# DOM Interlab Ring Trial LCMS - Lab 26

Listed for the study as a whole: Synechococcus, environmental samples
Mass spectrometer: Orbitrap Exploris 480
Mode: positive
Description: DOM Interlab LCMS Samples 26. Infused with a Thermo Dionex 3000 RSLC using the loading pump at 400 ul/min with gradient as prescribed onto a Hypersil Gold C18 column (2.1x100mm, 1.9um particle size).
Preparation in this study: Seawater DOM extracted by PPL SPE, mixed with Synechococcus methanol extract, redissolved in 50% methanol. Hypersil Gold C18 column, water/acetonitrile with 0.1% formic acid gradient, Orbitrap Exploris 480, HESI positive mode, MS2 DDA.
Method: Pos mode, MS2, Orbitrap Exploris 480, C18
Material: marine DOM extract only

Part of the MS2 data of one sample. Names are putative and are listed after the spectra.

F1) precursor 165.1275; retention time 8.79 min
57.0335:7[C3H5O+] 67.0542:3[C5H7+ loss of C6H10O] 69.0698:2[C5H9+ loss of C6H8O] 79.0542:2[C6H7+ loss of C5H10O] 81.0699:11[C6H9+ loss of C5H8O] 91.0541:3[C7H7+ loss of C4H10O] 93.0699:7[C7H9+ loss of C4H8O] 95.0491:2[C6H7O+ loss of C5H10] 95.0855:10[C7H11+ loss of C4H6O] 105.0699:9[C8H9+ loss of C3H8O] 107.0856:6[C8H11+ loss of C3H6O] 109.0648:5[C7H9O+ loss of C4H8] 109.1012:10[C8H13+ loss of C3H4O] 119.0855:10[C9H11+ loss of C2H6O] 121.1012:9[C9H13+ loss of C2H4O] 123.0804:7[C8H11O+ loss of C3H6] 123.1168:7[C9H15+ loss of C2H2O] 137.0961:8[C9H13O+ loss of C2H4] 137.1324:3[C10H17+ loss of CO] 147.0806:3 147.1168:25[C11H15+ loss of H2O] 165.1274:100[C11H17O+ (precursor)]
F2) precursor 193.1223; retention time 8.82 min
69.0699:6[C5H9+] 81.0699:7[C6H9+] 85.0648:5[C5H9O+] 93.0698:6[C7H9+] 95.0856:9[C7H11+ loss of C5H6O2] 105.0699:6[C8H9+ loss of C4H8O2] 107.0854:6[C8H11+ loss of C4H6O2] 109.0647:7[C7H9O+ loss of C5H8O] 109.1013:8[C8H13+ loss of C4H4O2] 119.0855:12[C9H11+ loss of C3H6O2] 121.1012:5[C9H13+ loss of C3H4O2] 123.0804:6[C8H11O+ loss of C4H6O] 123.1170:7[C9H15+ loss of C3H2O2] 133.1013:16[C10H13+ loss of C2H4O2] 137.0962:5[C9H13O+ loss of C3H4O] 147.1169:17[C11H15+ loss of CH2O2] 151.0754:8[C9H11O2+ loss of C3H6] 151.1117:12[C10H15O+ loss of C2H2O] 165.1275:18[C11H17O+ loss of CO] 175.1119:13[C12H15O+ loss of H2O] 175.1482:11 193.1224:100[C12H17O2+ (precursor)]
F3) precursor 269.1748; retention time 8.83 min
57.0699:15[C4H9+] 69.0698:13[C5H9+] 71.0855:33[C5H11+] 85.1011:17[C6H13+] 95.0855:40[C7H11+] 107.0854:15[C8H11+] 109.1011:58[C8H13+] 121.1014:15[C9H13+] 123.1168:36[C9H15+] 139.0754:29[C8H11O2+] 151.1480:20[C11H19+] 163.1482:32[C12H19+] 165.1637:47[C12H21+] 181.1590:13[C12H21O+ loss of C3H4O3] 191.1430:13[C13H19O+ loss of C2H6O3] 195.1017:27[C11H15O3+ loss of C4H10O] 202.0777:49 205.1588:18[C14H21O+ loss of CH2O2 + H2O] 209.1536:96[C13H21O2+ loss of C2H4O2] 233.1536:22[C15H21O2+ loss of 2 H2O] 251.1641:34[C15H23O3+ loss of H2O] 269.1748:100[C15H25O4+ (precursor)]
F4) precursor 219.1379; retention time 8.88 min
107.0702:2 107.0855:2[C8H11+] 119.0855:3[C9H11+] 121.1014:1 131.0856:9[C10H11+ loss of C4H8O2] 133.1013:3[C10H13+ loss of C4H6O2] 145.1012:13[C11H13+ loss of C3H6O2] 147.1169:3[C11H15+ loss of C3H4O2] 159.0803:3[C11H11O+ loss of C3H8O] 159.1169:6[C12H15+ loss of C2H4O2] 163.0753:2 163.1118:2 173.0963:2 173.1325:59[C13H17+ loss of CH2O2] 177.0912:2 177.1276:2 191.1066:2 191.1431:11[C13H19O+ loss of CO] 201.1277:4[C14H17O+ loss of H2O] 202.0777:16 203.0836:2 219.1379:100[C14H19O2+ (precursor)]
F5) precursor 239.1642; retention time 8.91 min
81.0699:5[C6H9+] 95.0856:7[C7H11+] 105.0700:5[C8H9+] 109.0648:5[C7H9O+] 119.0856:9[C9H11+] 121.1013:6[C9H13+] 123.0805:13[C8H11O+] 133.1010:6[C10H13+] 147.0803:6 147.1169:16[C11H15+ loss of C3H8O3] 161.1325:27[C12H17+ loss of C2H6O3] 165.0913:8[C10H13O2+ loss of C4H10O] 165.1274:33[C11H17O+ loss of C3H6O2] 171.1163:6[C13H15+ loss of CH8O3] 179.1066:7[C11H15O2+ loss of C3H8O] 179.1430:27[C12H19O+ loss of C2H4O2] 189.1274:28[C13H17O+ loss of CH6O2] 202.0777:49 203.0842:8 207.1379:75[C13H19O2+ loss of CH4O] 221.1537:18[C14H21O2+ loss of H2O] 239.1643:100[C14H23O3+ (precursor)]
F6) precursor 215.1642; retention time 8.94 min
57.0335:2 57.0699:3 67.0542:12[C5H7+] 69.0699:6[C5H9+] 81.0699:68[C6H9+] 85.0648:5[C5H9O+] 91.0542:2 95.0855:42[C7H11+] 105.0697:3 107.0854:3 109.1013:2 119.0855:2 137.1325:100[C10H17+ loss of C2H6O3] 147.1169:12[C11H15+ loss of CH8O3] 165.1274:28[C11H17O+ loss of CH6O2] 173.0965:2 183.1380:14[C11H19O2+ loss of CH4O] 187.1117:3 201.1485:17[C11H21O3+ loss of CH2] 202.0777:17 203.0816:3
F7) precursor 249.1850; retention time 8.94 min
95.0855:10[C7H11+] 107.0854:6[C8H11+] 109.1012:8[C8H13+] 119.0856:11[C9H11+] 121.1011:7[C9H13+] 133.1012:9[C10H13+] 137.0961:6[C9H13O+] 147.0805:7[C10H11O+] 147.1168:8[C11H15+] 173.1326:16[C13H17+ loss of C3H8O2] 175.1119:11[C12H15O+ loss of C4H10O] 189.0912:6 189.1275:11[C13H17O+ loss of C3H8O] 189.1638:22[C14H21+ loss of C2H4O2] 191.1431:42[C13H19O+ loss of C3H6O] 202.0777:28 203.1793:7[C15H23+ loss of CH2O2] 205.1588:15[C14H21O+ loss of C2H4O] 207.1744:19[C14H23O+ loss of C2H2O] 213.1639:9[C16H21+ loss of 2 H2O] 231.1744:28[C16H23O+ loss of H2O] 249.1848:100[C16H25O2+ (precursor)]
F8) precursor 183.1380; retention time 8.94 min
57.0335:5[C3H5O+] 67.0542:20[C5H7+] 69.0698:8[C5H9+] 81.0699:77[C6H9+] 85.0648:4[C5H9O+ loss of C6H10O] 95.0855:53[C7H11+ loss of C4H8O2] 105.0335:10 105.0699:3 109.0646:4 109.1012:6[C8H13+ loss of C3H6O2] 113.9636:9 119.0855:3 123.0804:15[C8H11O+ loss of C3H8O] 123.1169:5[C9H15+ loss of C2H4O2] 131.9742:4 137.0962:6[C9H13O+ loss of C2H6O] 137.1325:100[C10H17+ loss of CH2O2] 147.1169:10[C11H15+ loss of 2 H2O] 159.9691:6 165.0909:4 165.1274:29[C11H17O+ loss of H2O] 183.1380:45[C11H19O2+ (precursor)]
F9) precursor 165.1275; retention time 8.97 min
43.0178:4[C2H3O+] 67.0541:5[C5H7+ loss of C6H10O] 69.0699:5[C5H9+ loss of C6H8O] 81.0699:17[C6H9+ loss of C5H8O] 91.0541:4[C7H7+ loss of C4H10O] 93.0699:7[C7H9+ loss of C4H8O] 95.0492:4[C6H7O+ loss of C5H10] 95.0856:20[C7H11+ loss of C4H6O] 105.0700:14[C8H9+ loss of C3H8O] 107.0855:13[C8H11+ loss of C3H6O] 109.0649:8[C7H9O+ loss of C4H8] 109.1011:21[C8H13+ loss of C3H4O] 119.0855:26[C9H11+ loss of C2H6O] 121.1014:8[C9H13+ loss of C2H4O] 123.0805:24[C8H11O+ loss of C3H6] 123.1169:11[C9H15+ loss of C2H2O] 137.0599:6 137.0961:27[C9H13O+ loss of C2H4] 137.1329:4[C10H17+ loss of CO] 147.0806:15 147.1167:17[C11H15+ loss of H2O] 165.1275:100[C11H17O+ (precursor)]
F10) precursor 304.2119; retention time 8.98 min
81.0699:3 111.0441:10[C6H7O2+] 123.1169:4 145.1013:3 149.1326:3 159.1168:3 167.1431:20[C11H19O+] 177.1275:5[C12H17O+] 187.1118:3 195.1381:13[C12H19O2+] 202.0777:7 205.1224:10[C13H17O2+ loss of C2H13NO3] 223.1329:32[C13H19O3+ loss of C2H11NO2] 241.1435:100[C13H21O4+ loss of C2H9NO] 255.1591:41[C14H23O4+ loss of CH7NO]
F11) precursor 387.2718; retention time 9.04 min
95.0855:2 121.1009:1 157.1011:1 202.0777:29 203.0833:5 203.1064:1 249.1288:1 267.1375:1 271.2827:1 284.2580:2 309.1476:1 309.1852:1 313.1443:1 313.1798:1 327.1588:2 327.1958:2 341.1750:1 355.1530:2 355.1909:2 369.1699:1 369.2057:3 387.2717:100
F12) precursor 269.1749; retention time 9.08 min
57.0698:38[C4H9+] 83.0855:11[C6H11+] 95.0854:13[C7H11+] 97.1013:10[C7H13+] 109.1010:10[C8H13+] 111.0440:17[C6H7O2+] 111.0803:10[C7H11O+] 125.0596:12[C7H9O2+] 135.0805:10[C9H11O+] 139.0754:73[C8H11O2+] 153.0910:18[C9H13O2+] 157.0496:14[C7H9O4+] 173.1324:13[C13H17+ loss of C2H8O4] 181.0857:12[C10H13O3+ loss of C5H12O] 191.1429:15[C13H19O+ loss of C2H6O3] 195.1013:11[C11H15O3+ loss of C4H10O] 195.1380:51[C12H19O2+ loss of C3H6O2] 202.0777:59 209.1534:15[C13H21O2+ loss of C2H4O2] 219.1380:12[C14H19O2+ loss of CH6O2] 237.1485:25[C14H21O3+ loss of CH4O] 269.1744:100[C15H25O4+ (precursor)]

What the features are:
F1 (165.1275): The ion is C11H17O+. Likely class: Organooxygen compounds. Possibly formed in the source.
F2 (193.1223): The ion is C12H17O2+. (p = 1.00)
F3 (269.1748): The ion is C15H25O4+. (p = 1.00)
F4 (219.1379): The ion is C14H19O2+. (p = 1.00)
F5 (239.1642): The ion is C14H23O3+.
F6 (215.1642): C12H23O3+; most likely C12H22O3 as [M+H]+. No structure assigned.
F7 (249.1850): The ion is C16H25O2+. (p = 1.00)
F8 (183.1380): C11H19O2+; most likely C11H18O2 as [M+H]+. No structure assigned. (p = 0.88)
F9 (165.1275): The ion is C11H17O+. Likely class: Organooxygen compounds.
F10 (304.2119): The ion is C15H30NO5+. (p = 1.00)
F11 (387.2718): Unassigned.
F12 (269.1749): The ion is C15H25O4+.
